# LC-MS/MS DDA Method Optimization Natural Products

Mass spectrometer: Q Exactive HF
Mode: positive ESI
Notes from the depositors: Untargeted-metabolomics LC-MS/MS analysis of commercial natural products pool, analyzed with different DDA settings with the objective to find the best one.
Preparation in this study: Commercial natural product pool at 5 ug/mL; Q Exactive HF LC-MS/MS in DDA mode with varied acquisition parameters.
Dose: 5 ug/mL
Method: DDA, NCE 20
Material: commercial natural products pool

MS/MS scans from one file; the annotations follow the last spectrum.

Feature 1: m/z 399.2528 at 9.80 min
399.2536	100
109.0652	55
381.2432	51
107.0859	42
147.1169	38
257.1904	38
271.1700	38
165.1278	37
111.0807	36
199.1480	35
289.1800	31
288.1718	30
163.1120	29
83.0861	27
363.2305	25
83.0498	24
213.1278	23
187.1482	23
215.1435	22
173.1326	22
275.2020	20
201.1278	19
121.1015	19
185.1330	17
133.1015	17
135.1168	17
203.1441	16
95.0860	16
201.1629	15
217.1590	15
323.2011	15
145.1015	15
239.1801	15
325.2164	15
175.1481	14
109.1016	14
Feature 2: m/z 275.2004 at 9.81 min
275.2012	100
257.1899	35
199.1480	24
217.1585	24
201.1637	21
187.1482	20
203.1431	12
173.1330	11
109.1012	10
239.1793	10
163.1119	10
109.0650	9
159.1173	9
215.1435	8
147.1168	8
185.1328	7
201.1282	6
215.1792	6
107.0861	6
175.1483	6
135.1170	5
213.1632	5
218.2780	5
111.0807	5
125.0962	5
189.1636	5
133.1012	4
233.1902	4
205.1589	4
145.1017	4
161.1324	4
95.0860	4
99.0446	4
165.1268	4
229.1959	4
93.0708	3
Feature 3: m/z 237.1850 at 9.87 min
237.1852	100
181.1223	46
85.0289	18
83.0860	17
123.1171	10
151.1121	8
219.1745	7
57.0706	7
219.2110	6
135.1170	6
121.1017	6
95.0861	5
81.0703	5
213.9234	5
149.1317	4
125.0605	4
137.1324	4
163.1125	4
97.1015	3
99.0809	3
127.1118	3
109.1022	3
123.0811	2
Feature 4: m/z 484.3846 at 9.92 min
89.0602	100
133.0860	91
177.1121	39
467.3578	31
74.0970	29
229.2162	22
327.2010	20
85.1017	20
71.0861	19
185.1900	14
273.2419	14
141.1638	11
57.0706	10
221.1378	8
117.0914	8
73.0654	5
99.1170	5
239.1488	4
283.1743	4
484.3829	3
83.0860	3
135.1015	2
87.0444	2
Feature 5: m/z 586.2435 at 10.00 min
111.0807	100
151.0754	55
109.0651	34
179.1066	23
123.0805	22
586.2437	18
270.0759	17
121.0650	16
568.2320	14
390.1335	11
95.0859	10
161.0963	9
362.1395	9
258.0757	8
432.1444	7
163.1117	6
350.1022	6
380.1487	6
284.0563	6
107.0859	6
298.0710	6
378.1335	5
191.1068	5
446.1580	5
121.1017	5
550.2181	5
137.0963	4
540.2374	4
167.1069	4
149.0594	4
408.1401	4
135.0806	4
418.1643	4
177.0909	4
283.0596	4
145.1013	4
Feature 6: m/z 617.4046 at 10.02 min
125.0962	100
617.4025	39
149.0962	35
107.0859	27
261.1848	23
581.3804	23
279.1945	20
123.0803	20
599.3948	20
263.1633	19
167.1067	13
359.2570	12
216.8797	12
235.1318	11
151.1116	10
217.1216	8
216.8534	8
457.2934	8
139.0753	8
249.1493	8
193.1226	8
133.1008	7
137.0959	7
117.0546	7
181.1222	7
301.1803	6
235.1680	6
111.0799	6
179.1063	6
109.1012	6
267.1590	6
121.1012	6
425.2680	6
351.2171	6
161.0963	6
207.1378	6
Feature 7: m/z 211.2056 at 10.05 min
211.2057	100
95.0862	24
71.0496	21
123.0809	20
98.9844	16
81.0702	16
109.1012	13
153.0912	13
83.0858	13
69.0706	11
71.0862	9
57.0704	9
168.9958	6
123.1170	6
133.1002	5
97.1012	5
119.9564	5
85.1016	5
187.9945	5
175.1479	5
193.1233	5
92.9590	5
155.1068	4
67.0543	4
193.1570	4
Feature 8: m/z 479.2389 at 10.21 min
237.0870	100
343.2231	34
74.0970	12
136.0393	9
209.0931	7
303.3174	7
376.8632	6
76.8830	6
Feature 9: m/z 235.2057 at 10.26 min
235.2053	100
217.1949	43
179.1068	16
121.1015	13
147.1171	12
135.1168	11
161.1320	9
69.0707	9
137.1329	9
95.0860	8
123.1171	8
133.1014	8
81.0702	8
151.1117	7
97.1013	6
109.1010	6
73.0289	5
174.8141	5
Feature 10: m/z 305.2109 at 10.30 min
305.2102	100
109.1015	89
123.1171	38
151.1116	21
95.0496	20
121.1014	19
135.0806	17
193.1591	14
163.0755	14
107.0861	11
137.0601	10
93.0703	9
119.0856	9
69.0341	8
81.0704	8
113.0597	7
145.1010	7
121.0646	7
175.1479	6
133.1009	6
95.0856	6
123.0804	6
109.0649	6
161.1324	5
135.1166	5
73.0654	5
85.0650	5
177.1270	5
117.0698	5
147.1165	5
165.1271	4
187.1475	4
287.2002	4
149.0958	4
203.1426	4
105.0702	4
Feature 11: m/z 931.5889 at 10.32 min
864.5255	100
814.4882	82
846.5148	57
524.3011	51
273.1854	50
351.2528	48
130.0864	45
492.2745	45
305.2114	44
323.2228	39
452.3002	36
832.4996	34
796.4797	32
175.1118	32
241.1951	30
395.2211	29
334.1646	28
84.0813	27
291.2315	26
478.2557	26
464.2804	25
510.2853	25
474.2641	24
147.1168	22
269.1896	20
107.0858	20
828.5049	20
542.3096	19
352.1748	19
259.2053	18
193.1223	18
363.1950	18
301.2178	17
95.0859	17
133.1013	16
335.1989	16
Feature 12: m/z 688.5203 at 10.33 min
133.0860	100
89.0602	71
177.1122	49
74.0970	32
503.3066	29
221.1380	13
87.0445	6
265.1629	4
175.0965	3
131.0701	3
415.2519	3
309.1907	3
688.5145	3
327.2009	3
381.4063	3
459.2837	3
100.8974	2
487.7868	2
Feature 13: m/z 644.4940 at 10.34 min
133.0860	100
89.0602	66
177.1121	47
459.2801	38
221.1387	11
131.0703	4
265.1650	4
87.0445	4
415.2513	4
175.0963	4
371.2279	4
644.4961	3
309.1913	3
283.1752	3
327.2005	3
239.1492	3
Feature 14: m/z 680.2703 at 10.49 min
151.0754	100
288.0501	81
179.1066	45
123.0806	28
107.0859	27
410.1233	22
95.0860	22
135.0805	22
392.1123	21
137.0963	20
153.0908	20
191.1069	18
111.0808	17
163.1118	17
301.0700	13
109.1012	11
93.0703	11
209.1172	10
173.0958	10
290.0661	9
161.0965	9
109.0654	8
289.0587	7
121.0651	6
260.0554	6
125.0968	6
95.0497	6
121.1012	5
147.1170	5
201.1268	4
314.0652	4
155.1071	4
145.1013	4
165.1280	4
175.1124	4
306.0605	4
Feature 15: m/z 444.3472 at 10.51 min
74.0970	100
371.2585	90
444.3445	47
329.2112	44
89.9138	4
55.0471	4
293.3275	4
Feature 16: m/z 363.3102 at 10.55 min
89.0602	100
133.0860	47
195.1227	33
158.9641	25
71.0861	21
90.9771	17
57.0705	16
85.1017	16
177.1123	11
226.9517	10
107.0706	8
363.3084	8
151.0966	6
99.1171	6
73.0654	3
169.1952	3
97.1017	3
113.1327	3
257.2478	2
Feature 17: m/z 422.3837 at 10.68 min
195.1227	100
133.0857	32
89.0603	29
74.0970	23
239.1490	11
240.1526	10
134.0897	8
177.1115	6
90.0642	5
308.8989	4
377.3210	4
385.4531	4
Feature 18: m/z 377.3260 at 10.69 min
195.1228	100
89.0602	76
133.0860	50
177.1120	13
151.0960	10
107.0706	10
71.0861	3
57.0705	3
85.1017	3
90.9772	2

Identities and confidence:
1 (399.2528): The ion is C25H35O4+.
Assigned peaks: 83.0498 C5H7O+ | 83.0861 C6H11+ | 95.0860 C7H11+ | 107.0859 C8H11+ | 109.0652 C7H9O+ | 109.1016 C8H13+ | 111.0807 C7H11O+ | 121.1015 C9H13+ | 133.1015 C10H13+ | 135.1168 C10H15+ | 145.1015 C11H13+ | 147.1169 C11H15+ | 163.1120 C11H15O+ | 165.1278 C11H17O+ | 173.1326 C13H17+ | 175.1481 C13H19+ | 185.1330 C14H17+ | 187.1482 C14H19+ | 199.1480 C15H19+ | 201.1278 C14H17O+ | 203.1441 C14H19O+ | 213.1278 C15H17O+ | 215.1435 C15H19O+ | 217.1590 C15H21O+ | 239.1801 C18H23+ | 257.1904 C18H25O+ | 271.1700 C18H23O2+ | 288.1718 C18H24O3+• | 289.1800 C18H25O3+ | 323.2011 C22H27O2+ (loss of C3H8O2) | 325.2164 C22H29O2+ (loss of C3H6O2) | 381.2432 C25H33O3+ (loss of H2O) | 399.2536 C25H35O4+ precursor
2 (275.2004): The ion is C18H27O2+. May be an in-source fragment of 1.
Assigned peaks: 93.0708 C7H9+ | 95.0860 C7H11+ | 99.0446 C5H7O2+ | 107.0861 C8H11+ | 109.0650 C7H9O+ | 109.1012 C8H13+ | 111.0807 C7H11O+ | 125.0962 C8H13O+ | 133.1012 C10H13+ | 135.1170 C10H15+ | 145.1017 C11H13+ | 147.1168 C11H15+ | 159.1173 C12H15+ | 161.1324 C12H17+ | 163.1119 C11H15O+ | 165.1268 C11H17O+ | 173.1330 C13H17+ | 175.1483 C13H19+ | 185.1328 C14H17+ (loss of C4H10O2) | 187.1482 C14H19+ (loss of C4H8O2) | 189.1636 C14H21+ (loss of C4H6O2) | 199.1480 C15H19+ (loss of C3H8O2) | 201.1282 C14H17O+ (loss of C4H10O) | 201.1637 C15H21+ (loss of C3H6O2) | 203.1431 C14H19O+ (loss of C4H8O) | 205.1589 C14H21O+ (loss of C4H6O) | 213.1632 C16H21+ (loss of C2H6O2) | 215.1435 C15H19O+ (loss of C3H8O) | 215.1792 C16H23+ (loss of C2H4O2) | 217.1585 C15H21O+ (loss of C3H6O) | 229.1959 C17H25+ (loss of CH2O2) | 233.1902 C16H25O+ (loss of C2H2O) | 239.1793 C18H23+ (loss of 2 H2O) | 257.1899 C18H25O+ (loss of H2O) | 275.2012 C18H27O2+ precursor
3 (237.1850): The ion is C15H25O2+.
Assigned peaks: 57.0706 C4H9+ | 81.0703 C6H9+ | 83.0860 C6H11+ | 85.0289 C4H5O2+ | 95.0861 C7H11+ | 97.1015 C7H13+ | 99.0809 C6H11O+ | 109.1022 C8H13+ | 121.1017 C9H13+ | 123.0811 C8H11O+ | 123.1171 C9H15+ | 125.0605 C7H9O2+ | 127.1118 C8H15O+ | 135.1170 C10H15+ | 137.1324 C10H17+ | 149.1317 C11H17+ (loss of C4H8O2) | 151.1121 C10H15O+ (loss of C5H10O) | 163.1125 C11H15O+ (loss of C4H10O) | 181.1223 C11H17O2+ (loss of C4H8) | 219.1745 C15H23O+ (loss of H2O) | 237.1852 C15H25O2+ precursor
4 (484.3846): The ion is C24H54NO8+. Class: Organooxygen compounds.
Assigned peaks: 57.0706 C4H9+ | 71.0861 C5H11+ | 73.0654 C4H9O+ | 85.1017 C6H13+ | 89.0602 C4H9O2+ | 99.1170 C7H15+ | 117.0914 C6H13O2+ | 133.0860 C6H13O3+ | 141.1638 C10H21+ | 177.1121 C8H17O4+ | 185.1900 C12H25O+ | 221.1378 C10H21O5+ | 229.2162 C14H29O2+ | 239.1488 C10H23O6+ | 327.2010 C14H31O8+ | 467.3578 C24H51O8+ (loss of NH3) | 484.3829 C24H54NO8+ precursor
5 (586.2435): Precursor ion composition C34H36NO8+; no structure assigned.
Assigned peaks: 95.0859 C7H11+ | 107.0859 C8H11+ | 109.0651 C7H9O+ | 111.0807 C7H11O+ | 121.0650 C8H9O+ | 121.1017 C9H13+ | 123.0805 C8H11O+ | 135.0806 C9H11O+ | 137.0963 C9H13O+ | 149.0594 C9H9O2+ | 151.0754 C9H11O2+ | 161.0963 C11H13O+ | 163.1117 C11H15O+ | 167.1069 C10H15O2+ | 179.1066 C11H15O2+ | 191.1068 C12H15O2+ | 258.0757 C14H12NO4+ | 270.0759 C15H12NO4+ | 284.0563 C15H10NO5+ | 298.0710 C16H12NO5+ | 350.1022 C20H16NO5+ | 362.1395 C22H20NO4+ | 378.1335 C22H20NO5+ | 380.1487 C22H22NO5+ | 390.1335 C23H20NO5+ | 432.1444 C25H22NO6+ | 540.2374 C33H34NO6+ (loss of CH2O2) | 568.2320 C34H34NO7+ (loss of H2O) | 586.2437 C34H36NO8+ precursor
6 (617.4046): The ion is C36H57O8+.
Assigned peaks: 107.0859 C8H11+ | 109.1012 C8H13+ | 111.0799 C7H11O+ | 117.0546 C5H9O3+ | 121.1012 C9H13+ | 123.0803 C8H11O+ | 125.0962 C8H13O+ | 133.1008 C10H13+ | 137.0959 C9H13O+ | 139.0753 C8H11O2+ | 149.0962 C10H13O+ | 151.1116 C10H15O+ | 161.0963 C11H13O+ | 167.1067 C10H15O2+ | 179.1063 C11H15O2+ | 181.1222 C11H17O2+ | 193.1226 C12H17O2+ | 207.1378 C13H19O2+ | 217.1216 C14H17O2+ | 249.1493 C15H21O3+ | 261.1848 C17H25O2+ | 267.1590 C15H23O4+ | 301.1803 C19H25O3+ | 351.2171 C20H31O5+ | 425.2680 C27H37O4+ | 599.3948 C36H55O7+ (loss of H2O) | 617.4025 C36H57O8+ precursor
7 (211.2056): The ion is C14H27O+.
Assigned peaks: 57.0704 C4H9+ | 67.0543 C5H7+ | 69.0706 C5H9+ | 71.0496 C4H7O+ | 71.0862 C5H11+ | 81.0702 C6H9+ | 83.0858 C6H11+ | 85.1016 C6H13+ | 95.0862 C7H11+ | 97.1012 C7H13+ | 109.1012 C8H13+ | 123.1170 C9H15+ (loss of C5H12O) | 211.2057 C14H27O+ precursor
8 (479.2389): Likely formula C24H34N2O8 ([M+H]+, ion C24H35N2O8+).
Assigned peaks: 74.0970 C4H12N+ | 136.0393 C7H6NO2+ | 209.0931 C10H13N2O3+ | 237.0870 C11H13N2O4+ | 343.2231 C17H31N2O5+
9 (235.2057): The ion is C16H27O+.
Assigned peaks: 69.0707 C5H9+ | 81.0702 C6H9+ | 95.0860 C7H11+ | 97.1013 C7H13+ | 109.1010 C8H13+ | 121.1015 C9H13+ | 123.1171 C9H15+ | 133.1014 C10H13+ | 135.1168 C10H15+ | 137.1329 C10H17+ (loss of C6H10O) | 147.1171 C11H15+ (loss of C5H12O) | 151.1117 C10H15O+ (loss of C6H12) | 161.1320 C12H17+ (loss of C4H10O) | 217.1949 C16H25+ (loss of H2O) | 235.2053 C16H27O+ precursor
10 (305.2109): The ion is C19H29O3+. Co-elutes with 11, which gives this ion as a fragment: possibly formed in the source.
Assigned peaks: 69.0341 C4H5O+ | 73.0654 C4H9O+ | 81.0704 C6H9+ | 85.0650 C5H9O+ | 93.0703 C7H9+ | 95.0496 C6H7O+ | 95.0856 C7H11+ | 105.0702 C8H9+ | 107.0861 C8H11+ | 109.0649 C7H9O+ | 109.1015 C8H13+ | 113.0597 C6H9O2+ | 117.0698 C9H9+ | 119.0856 C9H11+ | 121.0646 C8H9O+ | 121.1014 C9H13+ | 123.0804 C8H11O+ | 123.1171 C9H15+ | 133.1009 C10H13+ | 135.0806 C9H11O+ | 135.1166 C10H15+ | 137.0601 C8H9O2+ | 145.1010 C11H13+ | 147.1165 C11H15+ | 149.0958 C10H13O+ | 151.1116 C10H15O+ | 161.1324 C12H17+ | 163.0755 C10H11O2+ | 165.1271 C11H17O+ | 175.1479 C13H19+ | 177.1270 C12H17O+ | 187.1475 C14H19+ | 193.1591 C13H21O+ | 203.1426 C14H19O+ | 287.2002 C19H27O2+ (loss of H2O) | 305.2102 C19H29O3+ precursor
11 (931.5889): Likely formula C51H79NO13 ([M+NH4]+, ion C51H83N2O13+).
Assigned peaks: 84.0813 C5H10N+ | 95.0859 C7H11+ | 107.0858 C8H11+ | 130.0864 C6H12NO2+ | 133.1013 C10H13+ | 147.1168 C11H15+ | 175.1118 C12H15O+ | 193.1223 C12H17O2+ | 241.1951 C18H25+ | 259.2053 C18H27O+ | 269.1896 C19H25O+ | 273.1854 C18H25O2+ | 291.2315 C19H31O2+ | 305.2114 C19H29O3+ | 323.2228 C19H31O4+ | 334.1646 C18H24NO5+ | 351.2528 C21H35O4+ | 352.1748 C18H26NO6+ | 363.1950 C24H27O3+ | 395.2211 C25H31O4+ | 452.3002 C25H42NO6+ | 464.2804 C29H38NO4+ | 474.2641 C30H36NO4+ | 478.2557 C26H38O8+• | 492.2745 C30H38NO5+ | 510.2853 C30H40NO6+ | 524.3011 C31H42NO6+ | 542.3096 C28H46O10+• | 814.4882 C49H68NO9+ | 828.5049 C50H70NO9+ | 832.4996 C49H70NO10+ (loss of C2H13NO3) | 846.5148 C50H72NO10+ (loss of CH11NO3) | 864.5255 C50H74NO11+ (loss of CH9NO2)
Chance of each structure for C51H79NO13 [M+NH4]+: Rapamycin, COC1CC2CCC(C)C(O)(O2)C(=O)C(=O)N2CCCCC2C(=O)OC(C(C)CC2CCC(O)C(OC)C2)CC(=O)C(C)C=C(C)C(O)C(OC)C(=O)C(C)CC(C)C=CC=CC=C1C, p=14% | COCC(=O)C(C)CC(C)C=CC=CC=C(C)C(CC1CCC(C)C(O)(C(=O)C(=O)N2CCCCC2C(=O)OC(CC(=O)C(C)=CC(C)C=O)C(C)CC2CCC(O)C(OC)C2)O1)OC, p=5% | COC(CC1CCC(C)C(O)(C(=O)C(=O)N2CCCCC2C(=O)O)O1)C(C)=CC=CC=CC(C)CC(C)C(=O)C(OC)C(O)C(C)=CC(C)C(=O)C=CC(C)CC1CCC(OC)C(O)C1, p=3% | COC(CC1CCC(C)C(O)(C2(O)OC(=O)C3CCCCN3C2=O)O1)C(C)=CC=CC=CC(C)CC(C)C(=O)C(OC)C(O)C(C)=CC(C)C(=O)C=CC(C)CC1CCC(O)C(OC)C1, p=3% | other, p=75%
12 (688.5203): Best ion formula, uncertain: C34H74NO12+. Class: Organooxygen compounds.
Assigned peaks: 87.0445 C4H7O2+ | 89.0602 C4H9O2+ | 133.0860 C6H13O3+ | 177.1122 C8H17O4+ | 221.1380 C10H21O5+ | 503.3066 C22H47O12+ | 688.5145 C34H74NO12+ precursor
13 (644.4940): Likely formula C32H66O11 ([M+NH4]+, ion C32H70NO11+).
Assigned peaks: 89.0602 C4H9O2+ | 131.0703 C6H11O3+ | 133.0860 C6H13O3+ | 177.1121 C8H17O4+ | 221.1387 C10H21O5+ | 265.1650 C12H25O6+ | 459.2801 C20H43O11+ | 644.4961 C32H70NO11+ precursor
Chance of each structure for C32H66O11 [M+NH4]+: CCCCCCCCCCCCOCCOCCOCCOCCOCCOCCOCCOCCOCCOCCO, p=37% | CC(C)CC(C)CC(CC(C)C)OCCOCCOCCOCCOCCOCCOCCOCCOCCOCCO, p=6% | CCCCCCCCCCC(C)OCCOCCOCCOCCOCCOCCOCCOCCOCCOCCO (in silico), p=4% | other, p=53%
14 (680.2703): The ion is C36H42NO12+.
Assigned peaks: 93.0703 C7H9+ | 95.0497 C6H7O+ | 95.0860 C7H11+ | 107.0859 C8H11+ | 109.0654 C7H9O+ | 109.1012 C8H13+ | 111.0808 C7H11O+ | 121.0651 C8H9O+ | 121.1012 C9H13+ | 123.0806 C8H11O+ | 125.0968 C8H13O+ | 135.0805 C9H11O+ | 137.0963 C9H13O+ | 145.1013 C11H13+ | 147.1170 C11H15+ | 151.0754 C9H11O2+ | 153.0908 C9H13O2+ | 155.1071 C9H15O2+ | 161.0965 C11H13O+ | 163.1118 C11H15O+ | 173.0958 C12H13O+ | 179.1066 C11H15O2+ | 191.1069 C12H15O2+ | 201.1268 C14H17O+ | 209.1172 C12H17O3+ | 260.0554 C13H10NO5+ | 288.0501 C14H10NO6+ | 290.0661 C14H12NO6+ | 392.1123 C22H18NO6+ | 410.1233 C22H20NO7+
15 (444.3472): The ion is C28H46NO3+.
Assigned peaks: 74.0970 C4H12N+ | 329.2112 C21H29O3+ | 371.2585 C24H35O3+ (loss of C4H11N) | 444.3445 C28H46NO3+ precursor
16 (363.3102): The ion is C20H43O5+. Class: Organooxygen compounds.
Assigned peaks: 57.0705 C4H9+ | 71.0861 C5H11+ | 85.1017 C6H13+ | 99.1171 C7H15+ | 107.0706 C4H11O3+ | 151.0966 C6H15O4+ | 195.1227 C8H19O5+ | 363.3084 C20H43O5+ precursor
17 (422.3837): The ion is C23H52NO5+.
Assigned peaks: 195.1227 C8H19O5+
18 (377.3260): Likely formula C21H44O5 ([M+H]+, ion C21H45O5+). Class: Organooxygen compounds.
Assigned peaks: 107.0706 C4H11O3+ | 151.0960 C6H15O4+ | 195.1228 C8H19O5+
Chance of each structure for C21H44O5 [M+H]+: 2-[2-[2-(2-tridecoxyethoxy)ethoxy]ethoxy]ethanol, CCCCCCCCCCCCCOCCOCCOCCOCCO, p=46% | 2-[2-[2-[2-(11-methyldodecoxy)ethoxy]ethoxy]ethoxy]ethanol, CC(C)CCCCCCCCCCOCCOCCOCCOCCO, p=3% | other, p=51%
